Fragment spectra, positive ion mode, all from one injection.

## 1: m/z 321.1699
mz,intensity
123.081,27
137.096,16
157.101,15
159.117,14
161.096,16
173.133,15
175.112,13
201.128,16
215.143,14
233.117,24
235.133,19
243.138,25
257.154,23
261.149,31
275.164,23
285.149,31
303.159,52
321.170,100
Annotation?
The ion is C18H25O5+. Observed at 403 s.
Fragment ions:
  321.170 precursor
  303.159 C18H23O4+
  285.149 C18H21O3+
  275.164 C17H23O3+
  261.149 C16H21O3+
  257.154 C17H21O2+
  243.138 C16H19O2+
  235.133 C14H19O3+
  233.117 C14H17O3+
  215.143 C15H19O+
  201.128 C14H17O+
  175.112 C12H15O+
  173.133 C13H17+
  161.096 C11H13O+
  159.117 C12H15+
  157.101 C12H13+
  137.096 C9H13O+
  123.081 C8H11O+

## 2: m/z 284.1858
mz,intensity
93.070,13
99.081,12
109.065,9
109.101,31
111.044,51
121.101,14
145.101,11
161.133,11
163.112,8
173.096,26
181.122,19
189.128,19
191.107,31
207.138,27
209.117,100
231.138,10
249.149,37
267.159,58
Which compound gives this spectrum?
C15H26NO4+; most likely C15H22O4 as [M+NH4]+. No structure assigned. Observed at 403 s.
Fragment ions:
  267.159 C15H23O4+
  249.149 C15H21O3+
  231.138 C15H19O2+
  209.117 C12H17O3+
  207.138 C13H19O2+
  191.107 C12H15O2+
  189.128 C13H17O+
  181.122 C11H17O2+
  173.096 C12H13O+
  163.112 C11H15O+
  161.133 C12H17+
  111.044 C6H7O2+
  109.101 C8H13+
  109.065 C7H9O+
  99.081 C6H11O+
  93.070 C7H9+

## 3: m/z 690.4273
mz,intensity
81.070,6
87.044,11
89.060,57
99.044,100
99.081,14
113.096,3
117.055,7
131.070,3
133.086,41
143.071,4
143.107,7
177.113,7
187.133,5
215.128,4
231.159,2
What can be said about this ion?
C31H64NO15+; most likely C31H60O15 as [M+NH4]+. No structure assigned. Observed at 403 s.
Fragment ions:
  187.133 C10H19O3+
  177.113 C8H17O4+
  143.107 C8H15O2+
  117.055 C5H9O3+
  99.081 C6H11O+
  99.044 C5H7O2+
  89.060 C4H9O2+
  87.044 C4H7O2+
  81.070 C6H9+
Chance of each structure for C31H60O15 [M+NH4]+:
  19% C#CCOCCOCCOCCOCCOCCOCCOCCOCCOCCOCCOCCOCCOCCOCCO
  6% C=CC(=O)OCCOCCOCCOCCOCCOCCOCCOCCOCCOCCOCCOCCOCCOCC
  75% other

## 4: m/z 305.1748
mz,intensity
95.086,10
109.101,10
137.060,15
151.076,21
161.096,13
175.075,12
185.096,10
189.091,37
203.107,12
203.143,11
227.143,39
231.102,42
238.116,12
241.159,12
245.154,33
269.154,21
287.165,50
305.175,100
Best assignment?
The ion is C18H25O4+. Observed at 404 s.
Fragment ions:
  305.175 precursor
  287.165 C18H23O3+
  269.154 C18H21O2+
  245.154 C16H21O2+
  241.159 C17H21O+
  231.102 C14H15O3+
  227.143 C16H19O+
  203.143 C14H19O+
  203.107 C13H15O2+
  189.091 C12H13O2+
  185.096 C13H13O+
  175.075 C11H11O2+
  161.096 C11H13O+
  151.076 C9H11O2+
  137.060 C8H9O2+
  109.101 C8H13+
  95.086 C7H11+

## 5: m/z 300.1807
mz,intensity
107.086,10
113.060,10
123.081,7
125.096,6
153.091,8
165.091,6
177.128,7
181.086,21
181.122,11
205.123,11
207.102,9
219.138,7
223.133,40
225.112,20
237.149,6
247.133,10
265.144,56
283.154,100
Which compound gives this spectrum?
C15H26NO5+; most likely C15H22O5 as [M+NH4]+. No structure assigned. Observed at 405 s.
Fragment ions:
  283.154 C15H23O5+
  265.144 C15H21O4+
  247.133 C15H19O3+
  237.149 C14H21O3+
  225.112 C12H17O4+
  223.133 C13H19O3+
  219.138 C14H19O2+
  207.102 C12H15O3+
  205.123 C13H17O2+
  181.122 C11H17O2+
  181.086 C10H13O3+
  177.128 C12H17O+
  165.091 C10H13O2+
  153.091 C9H13O2+
  125.096 C8H13O+
  123.081 C8H11O+
  113.060 C6H9O2+
  107.086 C8H11+

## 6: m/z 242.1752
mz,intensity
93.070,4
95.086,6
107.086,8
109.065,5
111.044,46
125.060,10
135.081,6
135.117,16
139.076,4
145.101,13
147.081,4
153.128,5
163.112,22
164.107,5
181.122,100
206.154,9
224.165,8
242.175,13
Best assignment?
The ion is C13H24NO3+. Observed at 406 s.
Fragment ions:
  242.175 precursor
  224.165 C13H22NO2+
  206.154 C13H20NO+
  181.122 C11H17O2+
  164.107 C10H14NO+
  163.112 C11H15O+
  153.128 C10H17O+
  147.081 C10H11O+
  139.076 C8H11O2+
  135.117 C10H15+
  125.060 C7H9O2+
  111.044 C6H7O2+
  109.065 C7H9O+
  107.086 C8H11+
  95.086 C7H11+
  93.070 C7H9+

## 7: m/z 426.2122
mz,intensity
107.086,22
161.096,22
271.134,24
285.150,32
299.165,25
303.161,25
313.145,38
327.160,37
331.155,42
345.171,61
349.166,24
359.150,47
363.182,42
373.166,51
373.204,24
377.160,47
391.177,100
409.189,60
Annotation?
C21H32NO8+; most likely C21H28O8 as [M+NH4]+. No structure assigned. Observed at 407 s.
Fragment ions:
  391.177 C21H27O7+
  377.160 C20H25O7+
  373.166 C21H25O6+
  359.150 C20H23O6+
  313.145 C19H21O4+
  299.165 C19H23O3+
  285.150 C18H21O3+
  161.096 C11H13O+
  107.086 C8H11+

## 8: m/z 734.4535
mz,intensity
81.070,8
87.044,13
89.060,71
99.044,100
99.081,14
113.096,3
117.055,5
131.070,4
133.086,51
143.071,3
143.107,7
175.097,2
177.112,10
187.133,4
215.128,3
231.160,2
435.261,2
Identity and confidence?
C33H68NO16+; most likely C33H64O16 as [M+NH4]+. No structure assigned. Observed at 407 s.
Fragment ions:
  177.112 C8H17O4+
  143.107 C8H15O2+
  117.055 C5H9O3+
  99.081 C6H11O+
  99.044 C5H7O2+
  89.060 C4H9O2+
  87.044 C4H7O2+
  81.070 C6H9+

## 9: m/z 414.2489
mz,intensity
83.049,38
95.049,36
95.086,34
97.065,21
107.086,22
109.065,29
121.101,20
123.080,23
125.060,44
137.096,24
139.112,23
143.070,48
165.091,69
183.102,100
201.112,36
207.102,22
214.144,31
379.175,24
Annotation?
C21H36NO7+; most likely C21H35NO7 as [M+H]+. No structure assigned. Observed at 407 s.
Fragment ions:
  214.144 C11H20NO3+
  207.102 C12H15O3+
  201.112 C10H17O4+
  183.102 C10H15O3+
  165.091 C10H13O2+
  143.070 C7H11O3+
  139.112 C9H15O+
  137.096 C9H13O+
  125.060 C7H9O2+
  123.080 C8H11O+
  109.065 C7H9O+
  107.086 C8H11+
  97.065 C6H9O+
  95.086 C7H11+
  95.049 C6H7O+
  83.049 C5H7O+

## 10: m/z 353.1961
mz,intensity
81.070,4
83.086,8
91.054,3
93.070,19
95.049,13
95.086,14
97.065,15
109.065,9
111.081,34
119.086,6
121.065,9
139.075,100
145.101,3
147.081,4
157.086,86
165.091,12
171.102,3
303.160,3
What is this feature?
The ion is C19H29O6+. Observed at 409 s.
Fragment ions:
  165.091 C10H13O2+
  157.086 C8H13O3+
  147.081 C10H11O+
  139.075 C8H11O2+
  121.065 C8H9O+
  119.086 C9H11+
  111.081 C7H11O+
  109.065 C7H9O+
  97.065 C6H9O+
  95.086 C7H11+
  95.049 C6H7O+
  93.070 C7H9+
  83.086 C6H11+
  81.070 C6H9+

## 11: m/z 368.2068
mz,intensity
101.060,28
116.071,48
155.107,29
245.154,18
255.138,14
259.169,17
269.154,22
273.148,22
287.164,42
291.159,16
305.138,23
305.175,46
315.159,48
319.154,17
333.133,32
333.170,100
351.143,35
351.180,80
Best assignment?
The ion is C19H30NO6+. Observed at 410 s.
Fragment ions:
  351.180 C19H27O6+
  333.170 C19H25O5+
  319.154 C18H23O5+
  315.159 C19H23O4+
  305.175 C18H25O4+
  305.138 C17H21O5+
  291.159 C17H23O4+
  287.164 C18H23O3+
  273.148 C17H21O3+
  269.154 C18H21O2+
  259.169 C17H23O2+
  255.138 C17H19O2+
  245.154 C16H21O2+
  155.107 C9H15O2+
  101.060 C5H9O2+

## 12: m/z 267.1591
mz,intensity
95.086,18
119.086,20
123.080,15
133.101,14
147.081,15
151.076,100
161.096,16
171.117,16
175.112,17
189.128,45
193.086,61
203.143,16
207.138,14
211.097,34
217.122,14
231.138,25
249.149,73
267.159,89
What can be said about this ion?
The ion is C15H23O4+. Observed at 411 s.
Fragment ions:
  267.159 precursor
  249.149 C15H21O3+
  231.138 C15H19O2+
  217.122 C14H17O2+
  211.097 C11H15O4+
  207.138 C13H19O2+
  203.143 C14H19O+
  193.086 C11H13O3+
  189.128 C13H17O+
  175.112 C12H15O+
  171.117 C13H15+
  161.096 C11H13O+
  151.076 C9H11O2+
  147.081 C10H11O+
  123.080 C8H11O+
  119.086 C9H11+
  95.086 C7H11+

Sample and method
Source given for the study: Ocean Environmental Samples
MS platform: Q Exactive
Method: Q Exactive
Study: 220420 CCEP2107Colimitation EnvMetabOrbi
Keywords: Ocean
MassIVE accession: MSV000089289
